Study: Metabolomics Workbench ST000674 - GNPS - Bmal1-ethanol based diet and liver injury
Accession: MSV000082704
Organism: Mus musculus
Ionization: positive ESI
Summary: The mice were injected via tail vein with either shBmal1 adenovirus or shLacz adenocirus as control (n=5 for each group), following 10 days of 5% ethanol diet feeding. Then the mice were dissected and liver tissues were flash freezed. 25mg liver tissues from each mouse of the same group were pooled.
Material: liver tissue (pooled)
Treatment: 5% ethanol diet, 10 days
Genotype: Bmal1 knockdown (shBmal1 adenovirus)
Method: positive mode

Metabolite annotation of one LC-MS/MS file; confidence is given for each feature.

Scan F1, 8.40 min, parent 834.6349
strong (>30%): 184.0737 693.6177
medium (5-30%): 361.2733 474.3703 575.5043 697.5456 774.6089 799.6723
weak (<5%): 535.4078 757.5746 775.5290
The ion is best explained as C49H89NO7P+.
Assigned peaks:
- 184.0737 C5H15NO4P+
- 361.2733 C23H37O3+
- 474.3703 C26H53NO4P+
- 575.5043 C37H67O4+
- 693.6177 C47H81O3+

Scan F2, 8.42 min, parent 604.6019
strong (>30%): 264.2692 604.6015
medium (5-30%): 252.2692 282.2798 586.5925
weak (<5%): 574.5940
The ion is C40H78NO2+.
Assigned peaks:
- 252.2692 C17H34N+
- 264.2692 C18H34N+
- 282.2798 C18H36NO+
- 574.5940 C39H76NO+ (CH2O lost)
- 586.5925 C40H76NO+ (H2O lost)
- 604.6015 C40H78NO2+ (precursor)

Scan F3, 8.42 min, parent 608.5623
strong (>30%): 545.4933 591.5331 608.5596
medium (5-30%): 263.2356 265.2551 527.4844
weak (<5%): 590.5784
Ion formula probably C38H74NO4+.
Assigned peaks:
- 263.2356 C18H31O+
- 527.4844 C36H63O2+ (C2H11NO2 lost)
- 545.4933 C36H65O3+ (C2H9NO lost)
- 591.5331 C38H71O4+ (NH3 lost)
- 608.5596 C38H74NO4+ (precursor)

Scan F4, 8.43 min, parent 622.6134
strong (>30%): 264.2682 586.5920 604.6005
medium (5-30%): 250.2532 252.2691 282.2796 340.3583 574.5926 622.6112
Fragments are those of a ceramide. Mass fits Cer 18:1;O2/22:0, C40H79NO3, as [M+H]+.
Assigned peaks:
- 250.2532 C17H32N+
- 252.2691 C17H34N+
- 264.2682 C18H34N+
- 282.2796 C18H36NO+
- 340.3583 C22H46NO+
- 574.5926 C39H76NO+ (CH4O2 lost)
- 586.5920 C40H76NO+ (2 H2O lost)
- 604.6005 C40H78NO2+ (H2O lost)
- 622.6112 C40H80NO3+ (precursor)

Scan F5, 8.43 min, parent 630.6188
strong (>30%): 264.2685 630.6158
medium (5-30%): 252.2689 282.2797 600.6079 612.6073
The ion is C42H80NO2+.
Assigned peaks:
- 252.2689 C17H34N+
- 264.2685 C18H34N+
- 282.2797 C18H36NO+
- 600.6079 C41H78NO+ (CH2O lost)
- 612.6073 C42H78NO+ (H2O lost)
- 630.6158 C42H80NO2+ (precursor)

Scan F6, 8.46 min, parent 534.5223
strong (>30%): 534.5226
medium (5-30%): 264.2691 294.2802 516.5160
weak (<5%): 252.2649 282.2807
Lipid: Cer 18:1;O2/17:0 (C35H69NO3, [M+H-H2O]+).
Assigned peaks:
- 264.2691 C18H34N+
- 282.2807 C18H36NO+
- 294.2802 C19H36NO+
- 516.5160 C35H66NO+ (H2O lost)
- 534.5226 C35H68NO2+ (precursor)

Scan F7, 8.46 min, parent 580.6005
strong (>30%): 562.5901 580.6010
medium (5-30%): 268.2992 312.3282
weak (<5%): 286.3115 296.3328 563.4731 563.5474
Ion C38H78NO2+, likely [M+H]+ of C38H77NO2; structure open.
Assigned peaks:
- 268.2992 C18H38N+
- 286.3115 C18H40NO+
- 296.3328 C20H42N+
- 562.5901 C38H76NO+ (H2O lost)
- 580.6010 C38H78NO2+ (precursor)
Possible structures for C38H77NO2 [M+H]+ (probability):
- N-(1-hydroxyoctadecan-2-yl)icosanamide, CCCCCCCCCCCCCCCCCCCC(=O)NC(CO)CCCCCCCCCCCCCCCC: 0.46
- N-[(2S,3R)-3-hydroxyoctadecan-2-yl]icosanamide, CCCCCCCCCCCCCCCCCCCC(=O)NC(C)C(O)CCCCCCCCCCCCCCC: 0.09
- not listed: 0.45

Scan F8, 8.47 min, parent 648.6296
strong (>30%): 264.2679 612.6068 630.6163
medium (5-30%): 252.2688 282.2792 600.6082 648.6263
Lipid: Cer 18:1;O2/24:1 (C42H81NO3, [M+H]+).
Assigned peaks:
- 252.2688 C17H34N+
- 264.2679 C18H34N+
- 282.2792 C18H36NO+
- 600.6082 C41H78NO+ (CH4O2 lost)
- 612.6068 C42H78NO+ (2 H2O lost)
- 630.6163 C42H80NO2+ (H2O lost)
- 648.6263 C42H82NO3+ (precursor)

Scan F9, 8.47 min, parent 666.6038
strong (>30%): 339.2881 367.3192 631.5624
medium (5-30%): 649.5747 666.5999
Head-group and chain ions give diacylglycerol: DG 18:1_20:1, C41H76O5, [M+NH4]+. Double-bond positions are not determined.
Assigned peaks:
- 339.2881 C21H39O3+
- 367.3192 C23H43O3+
- 649.5747 C41H77O5+ (NH3 lost)
- 666.5999 C41H80NO5+ (precursor)

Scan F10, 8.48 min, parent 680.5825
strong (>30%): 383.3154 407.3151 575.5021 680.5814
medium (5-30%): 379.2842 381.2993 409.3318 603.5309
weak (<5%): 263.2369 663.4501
Ion C41H78NO6+, likely [M+NH4]+ of C41H74O6; structure open. Likely class: Glycerolipids.
Assigned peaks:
- 263.2369 C18H31O+
- 379.2842 C23H39O4+
- 381.2993 C23H41O4+
- 383.3154 C23H43O4+
- 407.3151 C25H43O4+
- 409.3318 C25H45O4+
- 575.5021 C37H67O4+
- 680.5814 C41H78NO6+ (precursor)

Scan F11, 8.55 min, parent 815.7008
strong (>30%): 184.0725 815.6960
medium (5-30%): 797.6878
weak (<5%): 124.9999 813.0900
[M+H]+ of SM 42:1;O2, C47H95N2O6P (rule-based lipid annotation). Sum composition; the individual chains are not resolved.
Assigned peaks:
- 124.9999 C2H6O4P+
- 184.0725 C5H15NO4P+
- 797.6878 C47H94N2O5P+ (H2O lost)
- 815.6960 C47H96N2O6P+ (precursor)

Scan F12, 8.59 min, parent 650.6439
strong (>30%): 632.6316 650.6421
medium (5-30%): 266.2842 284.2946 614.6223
The ion is C42H84NO3+. Likely class: Sphingolipids.
Assigned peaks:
- 266.2842 C18H36N+
- 284.2946 C18H38NO+
- 614.6223 C42H80NO+ (2 H2O lost)
- 632.6316 C42H82NO2+ (H2O lost)
- 650.6421 C42H84NO3+ (precursor)

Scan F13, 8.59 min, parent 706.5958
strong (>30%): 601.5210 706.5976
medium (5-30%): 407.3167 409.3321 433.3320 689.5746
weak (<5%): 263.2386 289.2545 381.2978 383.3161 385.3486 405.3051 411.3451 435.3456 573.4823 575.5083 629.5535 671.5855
Level 3: TG 40:3 | C43H76O6 | [M+NH4]+. Sum composition; the individual chains are not resolved.
Assigned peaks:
- 263.2386 C18H31O+
- 381.2978 C23H41O4+
- 383.3161 C23H43O4+
- 385.3486 C27H45O+
- 407.3167 C25H43O4+
- 409.3321 C25H45O4+
- 411.3451 C25H47O4+
- 433.3320 C27H45O4+
- 435.3456 C27H47O4+
- 575.5083 C40H65NO+•
- 601.5210 C39H69O4+
- 629.5535 C41H73O4+ (C2H7NO2 lost)
- 689.5746 C43H77O6+ (NH3 lost)
- 706.5976 C43H80NO6+ (precursor)

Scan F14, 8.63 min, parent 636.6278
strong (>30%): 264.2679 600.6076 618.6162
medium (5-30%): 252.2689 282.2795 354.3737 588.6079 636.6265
Head-group and chain ions give ceramide: Cer 18:1;O2/23:0, C41H81NO3, [M+H]+. Double-bond positions are not determined.
Assigned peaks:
- 252.2689 C17H34N+
- 264.2679 C18H34N+
- 282.2795 C18H36NO+
- 354.3737 C23H48NO+
- 588.6079 C40H78NO+ (CH4O2 lost)
- 600.6076 C41H78NO+ (2 H2O lost)
- 618.6162 C41H80NO2+ (H2O lost)
- 636.6265 C41H82NO3+ (precursor)

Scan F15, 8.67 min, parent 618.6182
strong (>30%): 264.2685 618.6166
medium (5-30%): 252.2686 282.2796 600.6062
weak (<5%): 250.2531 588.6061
The ion is C41H80NO2+. Likely class: Sphingolipids.
Assigned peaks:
- 250.2531 C17H32N+
- 252.2686 C17H34N+
- 264.2685 C18H34N+
- 282.2796 C18H36NO+
- 588.6061 C40H78NO+ (CH2O lost)
- 600.6062 C41H78NO+ (H2O lost)
- 618.6166 C41H80NO2+ (precursor)

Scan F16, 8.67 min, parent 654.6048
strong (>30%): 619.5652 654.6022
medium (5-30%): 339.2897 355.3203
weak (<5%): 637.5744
diacylglycerol; DG 18:1_19:0; C40H76O5; [M+NH4]+. Double-bond positions are not determined.
Assigned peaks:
- 339.2897 C21H39O3+
- 355.3203 C22H43O3+
- 619.5652 C40H75O4+ (H2O + NH3 lost)
- 637.5744 C40H77O5+ (NH3 lost)
- 654.6022 C40H80NO5+ (precursor)

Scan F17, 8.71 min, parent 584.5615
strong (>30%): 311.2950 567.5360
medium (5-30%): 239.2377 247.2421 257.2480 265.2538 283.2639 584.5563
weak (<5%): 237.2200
Ion C36H74NO4+, likely [M+NH4]+ of C36H70O4; structure open.
Assigned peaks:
- 237.2200 C16H29O+
- 239.2377 C16H31O+
- 247.2421 C18H31+
- 257.2480 C16H33O2+
- 265.2538 C18H33O+
- 283.2639 C18H35O2+
- 311.2950 C20H39O2+
- 567.5360 C36H71O4+ (NH3 lost)
- 584.5563 C36H74NO4+ (precursor)

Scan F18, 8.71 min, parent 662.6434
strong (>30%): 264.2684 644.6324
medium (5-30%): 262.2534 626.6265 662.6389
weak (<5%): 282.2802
Fragments are those of a ceramide. Mass fits Cer 18:1;O2/25:1, C43H83NO3, as [M+H]+. Double-bond positions are not determined.
Assigned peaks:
- 262.2534 C18H32N+
- 264.2684 C18H34N+
- 282.2802 C18H36NO+
- 626.6265 C43H80NO+ (2 H2O lost)
- 644.6324 C43H82NO2+ (H2O lost)
- 662.6389 C43H84NO3+ (precursor)

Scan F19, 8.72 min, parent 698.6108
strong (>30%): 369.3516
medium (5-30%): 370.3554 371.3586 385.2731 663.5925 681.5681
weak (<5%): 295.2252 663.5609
Ion C45H80NO4+, likely [M+NH4]+ of C45H76O4; structure open.
Assigned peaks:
- 295.2252 C18H31O3+
- 369.3516 C27H45+
- 385.2731 C25H37O3+

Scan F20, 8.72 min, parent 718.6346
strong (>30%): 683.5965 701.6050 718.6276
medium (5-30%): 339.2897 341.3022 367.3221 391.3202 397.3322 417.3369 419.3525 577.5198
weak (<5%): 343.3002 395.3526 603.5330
[M+NH4]+ of DG 42:4, C45H80O5 (rule-based lipid annotation). Only the total of carbons and double bonds is known.
Assigned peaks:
- 339.2897 C21H39O3+
- 343.3002 C24H39O+
- 367.3221 C23H43O3+
- 391.3202 C25H43O3+
- 395.3526 C25H47O3+
- 397.3322 C24H45O4+
- 417.3369 C27H45O3+
- 419.3525 C27H47O3+
- 577.5198 C37H69O4+
- 603.5330 C39H71O4+
- 683.5965 C45H79O4+ (H2O + NH3 lost)
- 701.6050 C45H81O5+ (NH3 lost)
- 718.6276 C45H84NO5+ (precursor)

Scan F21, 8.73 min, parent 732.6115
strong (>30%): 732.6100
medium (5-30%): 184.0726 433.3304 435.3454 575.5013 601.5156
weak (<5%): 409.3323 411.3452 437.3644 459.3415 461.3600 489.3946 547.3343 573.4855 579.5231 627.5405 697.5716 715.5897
triacylglycerol; TG 42:4; C45H78O6; [M+NH4]+.
Assigned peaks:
- 409.3323 C25H45O4+
- 411.3452 C25H47O4+
- 433.3304 C27H45O4+
- 435.3454 C27H47O4+
- 437.3644 C27H49O4+
- 461.3600 C29H49O4+
- 489.3946 C31H53O4+
- 573.4855 C37H65O4+
- 575.5013 C37H67O4+
- 715.5897 C45H79O6+ (NH3 lost)
- 732.6100 C45H82NO6+ (precursor)

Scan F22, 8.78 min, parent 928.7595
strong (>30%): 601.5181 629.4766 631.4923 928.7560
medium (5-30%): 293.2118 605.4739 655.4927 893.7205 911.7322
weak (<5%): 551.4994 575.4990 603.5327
The ion is C55H103NNaO8+. This ion alone may not settle the call.
Assigned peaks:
- 293.2118 C18H29O3+
- 551.4994 C33H68NaO4+
- 575.4990 C35H68NaO4+
- 605.4739 C35H66NaO6+
- 629.4766 C37H66NaO6+
- 655.4927 C39H68NaO6+
- 911.7322 C55H100NaO8+ (NH3 lost)
- 928.7560 C55H103NNaO8+ (precursor)

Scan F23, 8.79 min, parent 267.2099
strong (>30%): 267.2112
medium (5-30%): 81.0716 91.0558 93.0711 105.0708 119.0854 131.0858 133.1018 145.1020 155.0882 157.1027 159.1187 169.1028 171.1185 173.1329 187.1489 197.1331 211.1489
The ion is C20H27+.
Assigned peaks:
- 105.0708 C8H9+
- 119.0854 C9H11+
- 131.0858 C10H11+
- 133.1018 C10H13+
- 145.1020 C11H13+
- 173.1329 C13H17+ (C7H10 lost)
- 187.1489 C14H19+ (C6H8 lost)
- 197.1331 C15H17+ (C5H10 lost)
- 211.1489 C16H19+ (C4H8 lost)
- 267.2112 C20H27+ (precursor)

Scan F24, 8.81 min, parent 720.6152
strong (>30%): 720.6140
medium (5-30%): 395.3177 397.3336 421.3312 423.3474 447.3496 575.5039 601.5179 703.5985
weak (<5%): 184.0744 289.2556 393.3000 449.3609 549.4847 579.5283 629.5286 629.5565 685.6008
The ion is C44H82NO6+.
Assigned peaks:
- 393.3000 C24H41O4+
- 397.3336 C24H45O4+
- 421.3312 C26H45O4+
- 423.3474 C26H47O4+
- 447.3496 C28H47O4+
- 449.3609 C28H49O4+
- 549.4847 C35H65O4+
- 575.5039 C37H67O4+
- 601.5179 C39H69O4+
- 685.6008 C44H79NO4+•
- 720.6140 C44H82NO6+ (precursor)

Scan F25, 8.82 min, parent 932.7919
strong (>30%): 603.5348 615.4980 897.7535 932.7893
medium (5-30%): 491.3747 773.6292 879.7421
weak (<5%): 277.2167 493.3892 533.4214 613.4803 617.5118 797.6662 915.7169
Ion formula probably C57H106NO8+.
Assigned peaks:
- 277.2167 C18H29O2+
- 491.3747 C30H51O5+
- 493.3892 C30H53O5+
- 533.4214 C33H57O5+
- 603.5348 C39H71O4+
- 615.4980 C39H67O5+
- 617.5118 C39H69O5+
- 773.6292 C48H85O7+
- 879.7421 C57H99O6+ (2 H2O + NH3 lost)
- 897.7535 C57H101O7+ (H2O + NH3 lost)
- 932.7893 C57H106NO8+ (precursor)

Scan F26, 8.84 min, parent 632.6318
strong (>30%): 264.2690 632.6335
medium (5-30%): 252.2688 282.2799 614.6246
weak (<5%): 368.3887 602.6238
The ion is C42H82NO2+. Likely class: Sphingolipids.
Assigned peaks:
- 252.2688 C17H34N+
- 264.2690 C18H34N+
- 282.2799 C18H36NO+
- 368.3887 C24H50NO+
- 602.6238 C41H80NO+ (CH2O lost)
- 614.6246 C42H80NO+ (H2O lost)
- 632.6335 C42H82NO2+ (precursor)

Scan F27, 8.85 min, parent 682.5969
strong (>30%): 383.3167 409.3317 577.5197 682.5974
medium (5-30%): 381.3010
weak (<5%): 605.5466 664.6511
Ion C41H80NO6+, likely [M+NH4]+ of C41H76O6; structure open. Likely class: Glycerolipids.
Assigned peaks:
- 381.3010 C23H41O4+
- 383.3167 C23H43O4+
- 409.3317 C25H45O4+
- 577.5197 C37H69O4+
- 682.5974 C41H80NO6+ (precursor)

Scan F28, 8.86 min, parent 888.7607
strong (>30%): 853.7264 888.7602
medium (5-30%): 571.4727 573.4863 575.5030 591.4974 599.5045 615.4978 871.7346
Ion C55H102NO7+, likely [M+NH4]+ of C55H98O7; structure open. Likely class: Glycerolipids.
Assigned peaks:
- 571.4727 C37H63O4+
- 573.4863 C37H65O4+
- 575.5030 C37H67O4+
- 591.4974 C37H67O5+
- 599.5045 C39H67O4+
- 615.4978 C39H67O5+
- 853.7264 C55H97O6+ (H2O + NH3 lost)
- 871.7346 C55H99O7+ (NH3 lost)
- 888.7602 C55H102NO7+ (precursor)

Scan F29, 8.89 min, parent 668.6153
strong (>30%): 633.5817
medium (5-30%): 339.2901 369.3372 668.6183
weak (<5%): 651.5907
Head-group and chain ions give diacylglycerol: DG 18:1_20:0, C41H78O5, [M+NH4]+.
Assigned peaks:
- 339.2901 C21H39O3+
- 369.3372 C23H45O3+
- 633.5817 C41H77O4+ (H2O + NH3 lost)
- 651.5907 C41H79O5+ (NH3 lost)
- 668.6183 C41H82NO5+ (precursor)
